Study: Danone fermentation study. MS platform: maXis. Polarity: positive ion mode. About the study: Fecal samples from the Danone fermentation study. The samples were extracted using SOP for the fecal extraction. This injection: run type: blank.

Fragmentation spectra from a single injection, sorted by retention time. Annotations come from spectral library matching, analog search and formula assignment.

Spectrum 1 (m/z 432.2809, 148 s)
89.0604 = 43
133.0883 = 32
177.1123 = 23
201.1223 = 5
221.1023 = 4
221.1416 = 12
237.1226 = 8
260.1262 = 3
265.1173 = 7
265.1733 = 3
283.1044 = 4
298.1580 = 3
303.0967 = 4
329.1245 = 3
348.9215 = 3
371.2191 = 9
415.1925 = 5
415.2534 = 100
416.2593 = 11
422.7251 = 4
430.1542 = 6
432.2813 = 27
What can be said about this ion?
The ion is C18H42NO10+. Class: Organooxygen compounds.
Peaks:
432.2813 C18H42NO10+ precursor
415.2534 C18H39O10+ (loss of NH3)
221.1416 C13H19NO2+•
221.1023 C9H17O6+
177.1123 C8H17O4+
89.0604 C4H9O2+

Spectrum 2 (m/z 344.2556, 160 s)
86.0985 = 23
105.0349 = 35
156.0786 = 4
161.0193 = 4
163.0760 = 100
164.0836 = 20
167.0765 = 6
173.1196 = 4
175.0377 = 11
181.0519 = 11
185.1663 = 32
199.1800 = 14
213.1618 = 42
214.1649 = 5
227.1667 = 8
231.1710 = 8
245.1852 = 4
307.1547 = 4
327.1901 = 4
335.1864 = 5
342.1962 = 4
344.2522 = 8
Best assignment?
Ion C17H34N3O4+, likely [M+H]+ of C17H33N3O4; structure open. Class: Polypeptides.
Peaks:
344.2522 C17H34N3O4+ precursor
231.1710 C11H23N2O3+
227.1667 C13H23O3+
213.1618 C11H21N2O2+
185.1663 C10H21N2O+
164.0836 C8H10N3O+
163.0760 C10H11O2+
105.0349 C7H5O+

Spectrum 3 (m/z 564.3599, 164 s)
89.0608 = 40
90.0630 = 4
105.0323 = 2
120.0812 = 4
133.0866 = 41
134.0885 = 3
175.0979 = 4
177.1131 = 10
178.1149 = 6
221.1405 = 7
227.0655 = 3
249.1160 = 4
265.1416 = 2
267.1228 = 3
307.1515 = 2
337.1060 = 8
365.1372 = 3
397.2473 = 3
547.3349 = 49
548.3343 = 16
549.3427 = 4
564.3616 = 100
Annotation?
The ion is C24H54NO13+. Class: Organooxygen compounds.
Peaks:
564.3616 C24H54NO13+ precursor
548.3343 C23H50NO13+ (loss of CH4)
547.3349 C24H51O13+ (loss of NH3)
267.1228 C14H19O5+
221.1405 C10H21O5+
177.1131 C8H17O4+
175.0979 C8H15O4+
133.0866 C6H13O3+
89.0608 C4H9O2+

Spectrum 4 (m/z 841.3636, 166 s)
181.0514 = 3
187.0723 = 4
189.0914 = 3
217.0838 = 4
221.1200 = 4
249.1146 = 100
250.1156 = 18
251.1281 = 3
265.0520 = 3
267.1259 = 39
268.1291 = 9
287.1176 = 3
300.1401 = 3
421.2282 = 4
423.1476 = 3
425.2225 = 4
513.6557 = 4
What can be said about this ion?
The ion is C44H57O16+.
Possible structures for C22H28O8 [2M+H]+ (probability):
Lyoniresinol, COc1cc(C2c3c(cc(OC)c(O)c3OC)CC(CO)C2CO)cc(OC)c1O 0.30
COc1cc(C2c3c(cc(OC)c(OC)c3O)CC(CO)C2CO)cc(OC)c1O 0.11
other 0.59
Peaks:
267.1259 C14H19O5+
249.1146 C14H17O4+

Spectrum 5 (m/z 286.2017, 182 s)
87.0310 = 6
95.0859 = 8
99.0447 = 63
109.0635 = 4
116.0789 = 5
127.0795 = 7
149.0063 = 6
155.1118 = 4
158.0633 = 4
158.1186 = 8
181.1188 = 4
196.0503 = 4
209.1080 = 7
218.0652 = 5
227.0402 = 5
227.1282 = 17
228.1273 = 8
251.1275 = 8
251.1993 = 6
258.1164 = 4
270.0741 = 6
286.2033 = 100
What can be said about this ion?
The ion is C15H28NO4+.
Peaks:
286.2033 C15H28NO4+ precursor
227.1282 C12H19O4+ (loss of C3H9N)
158.1186 C8H16NO2+
99.0447 C5H7O2+
95.0859 C7H11+

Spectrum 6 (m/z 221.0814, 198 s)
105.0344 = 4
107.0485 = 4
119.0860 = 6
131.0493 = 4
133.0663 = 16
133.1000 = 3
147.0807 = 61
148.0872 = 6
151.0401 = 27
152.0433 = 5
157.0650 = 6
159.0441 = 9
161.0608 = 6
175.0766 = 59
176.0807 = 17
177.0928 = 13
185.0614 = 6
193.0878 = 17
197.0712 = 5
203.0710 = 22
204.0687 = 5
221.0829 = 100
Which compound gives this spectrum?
The ion is C12H13O4+.
Peaks:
221.0829 C12H13O4+ precursor
203.0710 C12H11O3+ (loss of H2O)
193.0878 C11H13O3+ (loss of CO)
185.0614 C12H9O2+ (loss of 2 H2O)
177.0928 C11H13O2+ (loss of CO2)
175.0766 C11H11O2+ (loss of CH2O2)
161.0608 C10H9O2+ (loss of C2H4O2)
159.0441 C10H7O2+ (loss of C2H6O2)
157.0650 C11H9O+ (loss of CH2O2 + H2O)
151.0401 C8H7O3+ (loss of C4H6O)
147.0807 C10H11O+ (loss of C2H2O3)
133.0663 C9H9O+ (loss of C3H4O3)
131.0493 C9H7O+ (loss of C3H6O3)
119.0860 C9H11+
105.0344 C7H5O+

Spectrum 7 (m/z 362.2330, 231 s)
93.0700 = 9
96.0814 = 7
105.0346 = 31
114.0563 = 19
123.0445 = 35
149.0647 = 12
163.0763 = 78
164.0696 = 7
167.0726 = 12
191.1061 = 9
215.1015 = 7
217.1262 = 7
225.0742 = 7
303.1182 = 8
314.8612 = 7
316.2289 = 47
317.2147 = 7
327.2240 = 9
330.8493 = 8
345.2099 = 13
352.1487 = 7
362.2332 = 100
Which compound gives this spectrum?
The ion is C21H32NO4+.
Peaks:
362.2332 C21H32NO4+ precursor
345.2099 C21H29O4+ (loss of NH3)
317.2147 C20H29O3+ (loss of CH3NO)
316.2289 C20H30NO2+ (loss of CH2O2)
167.0726 C12H9N+•
163.0763 C10H11O2+
123.0445 C7H7O2+
114.0563 C5H8NO2+
105.0346 C7H5O+
96.0814 C6H10N+
93.0700 C7H9+

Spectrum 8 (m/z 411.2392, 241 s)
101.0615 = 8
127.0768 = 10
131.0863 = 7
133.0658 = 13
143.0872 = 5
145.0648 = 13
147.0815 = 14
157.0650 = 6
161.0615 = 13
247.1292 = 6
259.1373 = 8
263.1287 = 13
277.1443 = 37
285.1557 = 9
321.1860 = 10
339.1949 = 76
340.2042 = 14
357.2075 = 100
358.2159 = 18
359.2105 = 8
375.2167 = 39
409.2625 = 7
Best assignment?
Ion C22H35O7+, likely [M+H]+ of C22H34O7; structure open.
Peaks:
375.2167 C22H31O5+ (loss of 2 H2O)
358.2159 C22H30O4+•
357.2075 C22H29O4+ (loss of 3 H2O)
340.2042 C22H28O3+•
339.1949 C22H27O3+ (loss of H8O4)
321.1860 C22H25O2+ (loss of H10O5)
277.1443 C16H21O4+
263.1287 C15H19O4+
161.0615 C10H9O2+
157.0650 C11H9O+
147.0815 C10H11O+
145.0648 C10H9O+
143.0872 C11H11+
133.0658 C9H9O+
131.0863 C10H11+
127.0768 C7H11O2+

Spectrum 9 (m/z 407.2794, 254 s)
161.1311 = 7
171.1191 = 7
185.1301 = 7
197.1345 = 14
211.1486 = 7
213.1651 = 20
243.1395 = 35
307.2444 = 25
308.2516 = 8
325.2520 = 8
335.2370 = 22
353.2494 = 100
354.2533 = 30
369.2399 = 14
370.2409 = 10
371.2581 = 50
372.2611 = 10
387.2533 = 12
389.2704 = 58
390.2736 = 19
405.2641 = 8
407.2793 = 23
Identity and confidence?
[M+H]+ of C24H38O5. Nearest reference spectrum 3-alpha-7-beta-12-keto, CC(CCC(=O)O)C1CCC2C3C(O)CC4CC(O)CCC4(C)C3CC(=O)C12C; the fit is partial, so an isomer is as likely. (Steroids and steroid derivatives).
Peaks:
407.2793 C24H39O5+ precursor
389.2704 C24H37O4+ (loss of H2O)
371.2581 C24H35O3+ (loss of 2 H2O)
353.2494 C24H33O2+ (loss of 3 H2O)
335.2370 C24H31O+ (loss of H8O4)
325.2520 C23H33O+ (loss of CH6O4)
307.2444 C23H31+
213.1651 C16H21+
211.1486 C16H19+
197.1345 C15H17+

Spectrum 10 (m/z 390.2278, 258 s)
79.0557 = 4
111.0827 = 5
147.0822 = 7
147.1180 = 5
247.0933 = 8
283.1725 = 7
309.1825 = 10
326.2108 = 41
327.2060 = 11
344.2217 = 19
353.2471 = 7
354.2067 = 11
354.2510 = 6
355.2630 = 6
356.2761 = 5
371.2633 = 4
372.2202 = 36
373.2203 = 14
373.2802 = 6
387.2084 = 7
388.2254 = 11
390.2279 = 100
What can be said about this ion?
The ion is C22H32NO5+.
Peaks:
372.2202 C22H30NO4+ (loss of H2O)
354.2067 C22H28NO3+ (loss of 2 H2O)
344.2217 C21H30NO3+ (loss of CH2O2)
327.2060 C17H29NO5+•
283.1725 C19H23O2+
147.1180 C11H15+
147.0822 C10H11O+
79.0557 C6H7+

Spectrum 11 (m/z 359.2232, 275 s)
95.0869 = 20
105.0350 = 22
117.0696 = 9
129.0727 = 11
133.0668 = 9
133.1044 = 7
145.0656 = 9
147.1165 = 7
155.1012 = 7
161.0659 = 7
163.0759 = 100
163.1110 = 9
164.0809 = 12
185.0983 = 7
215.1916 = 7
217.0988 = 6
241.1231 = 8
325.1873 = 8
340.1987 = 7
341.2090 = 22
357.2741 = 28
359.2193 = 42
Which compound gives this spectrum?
The ion is C22H31O4+.
Peaks:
359.2193 C22H31O4+ precursor
241.1231 C16H17O2+
185.0983 C13H13O+
163.0759 C10H11O2+
147.1165 C11H15+
145.0656 C10H9O+
117.0696 C9H9+
105.0350 C7H5O+
95.0869 C7H11+

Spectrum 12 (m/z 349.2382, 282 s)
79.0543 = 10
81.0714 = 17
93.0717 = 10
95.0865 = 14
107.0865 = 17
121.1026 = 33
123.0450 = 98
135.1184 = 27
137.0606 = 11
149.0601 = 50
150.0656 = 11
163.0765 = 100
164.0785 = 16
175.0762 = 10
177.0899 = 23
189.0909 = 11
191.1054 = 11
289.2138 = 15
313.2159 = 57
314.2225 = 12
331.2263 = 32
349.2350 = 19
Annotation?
The ion is C21H33O4+.
Peaks:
331.2263 C21H31O3+ (loss of H2O)
313.2159 C21H29O2+ (loss of 2 H2O)
189.0909 C12H13O2+
175.0762 C11H11O2+
163.0765 C10H11O2+
149.0601 C9H9O2+
137.0606 C8H9O2+
135.1184 C10H15+
123.0450 C7H7O2+
121.1026 C9H13+
107.0865 C8H11+
95.0865 C7H11+
81.0714 C6H9+
79.0543 C6H7+
